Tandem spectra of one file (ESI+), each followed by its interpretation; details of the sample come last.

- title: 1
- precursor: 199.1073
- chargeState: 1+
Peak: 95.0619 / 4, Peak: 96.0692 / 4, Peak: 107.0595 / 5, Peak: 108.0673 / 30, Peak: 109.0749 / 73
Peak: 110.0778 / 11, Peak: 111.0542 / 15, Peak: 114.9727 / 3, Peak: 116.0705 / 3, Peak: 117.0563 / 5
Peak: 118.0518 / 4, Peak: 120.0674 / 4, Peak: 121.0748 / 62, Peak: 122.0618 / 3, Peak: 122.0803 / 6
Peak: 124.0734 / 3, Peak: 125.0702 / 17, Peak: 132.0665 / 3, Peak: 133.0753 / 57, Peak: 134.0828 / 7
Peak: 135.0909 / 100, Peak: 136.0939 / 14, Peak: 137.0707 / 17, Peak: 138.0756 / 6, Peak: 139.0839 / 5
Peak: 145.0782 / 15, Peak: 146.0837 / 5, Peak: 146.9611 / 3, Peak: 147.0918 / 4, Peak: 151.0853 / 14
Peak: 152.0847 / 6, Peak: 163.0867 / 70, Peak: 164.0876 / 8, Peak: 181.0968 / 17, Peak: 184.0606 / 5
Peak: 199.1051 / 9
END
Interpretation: Ion C9H15N2O3+, likely [M+H]+ of C9H14N2O3; structure open. tR 169 s.
Annotated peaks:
107.0595 C6H7N2+ (loss of C3H8O3)
108.0673 C6H8N2+•
109.0749 C6H9N2+ (loss of C3H6O3)
111.0542 C5H7N2O+ (loss of C4H8O2)
121.0748 C7H9N2+ (loss of C2H6O3)
125.0702 C6H9N2O+ (loss of C3H6O2)
133.0753 C8H9N2+ (loss of CH6O3)
135.0909 C8H11N2+ (loss of CH2O2 + H2O)
137.0707 C7H9N2O+ (loss of C2H6O2)
151.0853 C8H11N2O+ (loss of CH4O2)
163.0867 C9H11N2O+ (loss of 2 H2O)
181.0968 C9H13N2O2+ (loss of H2O)
199.1051 precursor
Chance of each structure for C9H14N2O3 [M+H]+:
0.36 2-Methyl-3-(2',3',4'-trihydroxybutyl)pyrazine, Cc1nccnc1CC(O)C(O)CO
0.17 4-(6-methylpyrazin-2-yl)butane-1,2,3-triol, Cc1cncc(CC(O)C(O)CO)n1
0.47 none of these

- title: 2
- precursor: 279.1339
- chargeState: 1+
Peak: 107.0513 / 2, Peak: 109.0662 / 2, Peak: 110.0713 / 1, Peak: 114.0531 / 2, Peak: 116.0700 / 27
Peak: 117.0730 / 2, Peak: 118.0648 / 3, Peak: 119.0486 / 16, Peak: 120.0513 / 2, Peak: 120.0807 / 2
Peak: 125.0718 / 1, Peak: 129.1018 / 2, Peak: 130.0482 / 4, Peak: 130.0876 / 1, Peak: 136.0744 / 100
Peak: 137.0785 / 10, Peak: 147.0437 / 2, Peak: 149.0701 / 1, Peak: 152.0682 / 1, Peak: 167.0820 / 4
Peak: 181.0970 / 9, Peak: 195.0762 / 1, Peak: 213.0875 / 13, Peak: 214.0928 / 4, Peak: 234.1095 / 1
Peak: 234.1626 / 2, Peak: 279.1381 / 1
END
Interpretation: Tentative: tyrosyl-proline (C14H18N2O4, [M+H]+), c1(O)ccc(CC(N)C(=O)N2CCCC2C(=O)O)cc1, or a close isomer. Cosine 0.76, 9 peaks. tR 174 s.
Annotated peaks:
116.0700 C5H10NO2+
119.0486 C8H7O+
120.0807 C8H10N+
136.0744 C8H10NO+
147.0437 C9H7O2+

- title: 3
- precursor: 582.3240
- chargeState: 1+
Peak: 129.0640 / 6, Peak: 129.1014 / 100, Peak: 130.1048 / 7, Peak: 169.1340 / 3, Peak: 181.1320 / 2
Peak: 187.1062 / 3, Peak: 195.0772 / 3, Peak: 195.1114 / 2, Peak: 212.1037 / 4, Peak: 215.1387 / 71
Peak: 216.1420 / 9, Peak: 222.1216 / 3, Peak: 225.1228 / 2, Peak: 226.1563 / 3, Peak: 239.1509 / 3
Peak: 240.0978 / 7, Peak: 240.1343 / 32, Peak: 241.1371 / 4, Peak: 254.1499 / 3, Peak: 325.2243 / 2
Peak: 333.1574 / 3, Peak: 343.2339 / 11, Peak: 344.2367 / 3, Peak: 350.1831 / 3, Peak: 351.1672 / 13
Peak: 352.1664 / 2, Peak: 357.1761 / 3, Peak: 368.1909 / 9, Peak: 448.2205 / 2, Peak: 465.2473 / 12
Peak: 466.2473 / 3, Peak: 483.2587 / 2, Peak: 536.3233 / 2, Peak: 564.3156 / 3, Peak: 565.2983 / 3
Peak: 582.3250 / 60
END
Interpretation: Ion C26H44N7O8+, likely [M+H]+ of C26H43N7O8; structure open. tR 174 s.
Annotated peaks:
129.1014 C6H13N2O+
215.1387 C10H19N2O3+
240.1343 C13H20O4+•
351.1672 C18H25NO6+•
368.1909 C16H26N5O5+
582.3250 precursor

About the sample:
Acquired on: maXis
Preparation in this study: Supernatant freeze-dried, extracted with methanol-water (4:1); UPLC C18 Kinetex 1.7 um 50x2.1 mm, maXis Q-TOF, ESI positive.
Study design: Cutibacterium acnes and Staphylococcus aureus skin bacteria were grown alone and together in BHI medium under anaerobic conditions for several days. Culture supernatants were profiled by LC-MS/MS to find metabolites changed by coculture, alongside medium and analysis blanks.
Medium: BHI broth, anaerobic
Extract: methanol-water (4:1)
Time: day 9
Run type: medium control
Data set: C.acnes and S.aureus BHI coculture
